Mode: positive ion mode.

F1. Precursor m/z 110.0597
x=53.038; ab=100; ann=C4H5+ (C2H3NO lost) / x=54.042; ab=40
x=62.015; ab=4 / x=63.024; ab=9; ann=C5H3+ (CH5NO lost)
x=65.038; ab=12; ann=C5H5+ (CH3NO lost) / x=66.035; ab=22; ann=C4H4N+ (C2H4O lost)
x=80.045; ab=5 / x=94.025; ab=20
Annotation: Likely formula C6H7NO ([M+H]+, ion C6H8NO+). Observed at 74 s.
Possible structures for C6H7NO [M+H]+ (probability): (NE)-N-hex-5-en-2-ynylidenehydroxylamine, C=CCC#CC=NO 0.11 | 6-methyl-1,3-oxazepine, CC1=COC=NC=C1 0.05 | 2-(oxolan-3-ylidene)acetonitrile, N#CC=C1CCOC1 0.03 | not listed 0.81

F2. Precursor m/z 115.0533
x=50.014; ab=26 / x=51.025; ab=11
x=52.015; ab=3 / x=61.006; ab=62
x=62.014; ab=100 / x=63.023; ab=45; ann=C5H3+ (C4H4 lost)
x=64.022; ab=3 / x=73.007; ab=15
x=74.014; ab=8 / x=75.020; ab=9
x=85.005; ab=16 / x=86.000; ab=3
x=86.013; ab=16 / x=87.019; ab=7
x=88.023; ab=7 / x=89.042; ab=5
Annotation: The ion is C9H7+. May be an in-source fragment. Observed at 95 s.

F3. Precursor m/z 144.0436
x=50.013; ab=14 / x=51.022; ab=14; ann=C4H3+ (C5H3NO lost)
x=52.017; ab=5; ann=C3H2N+ (C6H4O lost) / x=52.025; ab=6
x=61.006; ab=10 / x=62.015; ab=62
x=63.022; ab=100; ann=C5H3+ (C4H3NO lost) / x=64.019; ab=8
x=65.038; ab=10 / x=74.015; ab=10
x=77.035; ab=8 / x=88.019; ab=6
x=89.036; ab=11 / x=91.039; ab=6
x=113.039; ab=5 / x=115.052; ab=9
Annotation: The ion is C9H6NO+. Observed at 109 s.

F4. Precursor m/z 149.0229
x=50.014; ab=100 / x=51.023; ab=24; ann=C4H3+ (C4H2O3 lost)
x=53.001; ab=31; ann=C3HO+ (C5H4O2 lost) / x=63.021; ab=34
x=64.028; ab=18 / x=65.034; ab=9
x=74.015; ab=39 / x=77.041; ab=6
x=98.013; ab=5
Annotation: The ion is C8H5O3+. Observed at 148 s.

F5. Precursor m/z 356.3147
x=53.039; ab=7; ann=C4H5+ / x=55.051; ab=8
x=57.069; ab=39; ann=C4H9+ / x=58.072; ab=21
x=59.051; ab=12 / x=67.054; ab=70; ann=C5H7+
x=69.069; ab=85; ann=C5H9+ / x=70.070; ab=24
x=71.082; ab=15 / x=77.038; ab=25; ann=C6H5+
x=79.053; ab=8; ann=C6H7+ / x=81.067; ab=12
x=85.062; ab=11 / x=86.096; ab=100; ann=C5H12N+
x=91.052; ab=17 / x=95.086; ab=16; ann=C7H11+
x=100.036; ab=8 / x=107.082; ab=25
x=121.024; ab=8 / x=142.076; ab=13
x=170.059; ab=10 / x=270.089; ab=9
Annotation: Likely formula C21H41NO3 ([M+H]+, ion C21H42NO3+). Observed at 163 s.

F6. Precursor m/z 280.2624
x=55.017; ab=15; ann=C3H3O+ / x=55.054; ab=100; ann=C4H7+
x=56.058; ab=12 / x=57.033; ab=7; ann=C3H5O+
x=65.036; ab=5 / x=67.054; ab=36; ann=C5H7+
x=68.056; ab=4 / x=72.044; ab=8; ann=C3H6NO+
x=77.038; ab=11; ann=C6H5+ / x=79.053; ab=10; ann=C6H7+
x=81.069; ab=20; ann=C6H9+ / x=91.053; ab=11; ann=C7H7+
x=106.075; ab=5 / x=111.008; ab=4
x=128.052; ab=4 / x=140.052; ab=10
x=153.054; ab=6 / x=154.065; ab=4
x=167.063; ab=6 / x=206.069; ab=3
Annotation: The ion is C18H34NO+. Observed at 167 s.

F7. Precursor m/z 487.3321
x=57.069; ab=100; ann=C4H9+ / x=58.071; ab=4
x=77.038; ab=10; ann=C6H5+ / x=91.055; ab=6; ann=C7H7+
x=104.059; ab=5 / x=105.068; ab=13; ann=C8H9+
x=117.068; ab=5 / x=141.010; ab=23
x=147.114; ab=9 / x=169.041; ab=20
x=187.050; ab=9; ann=C8H12O3P+ / x=263.080; ab=14; ann=C14H16O3P+
Annotation: The ion is C30H48O3P+. Likely class: Benzene and substituted derivatives. Observed at 189 s.

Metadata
Species: Antarctic bacteria
Instrument: Agilent QTOF
Sample: medium: M2; treatment: lipopolysaccharide (LPS)
Project: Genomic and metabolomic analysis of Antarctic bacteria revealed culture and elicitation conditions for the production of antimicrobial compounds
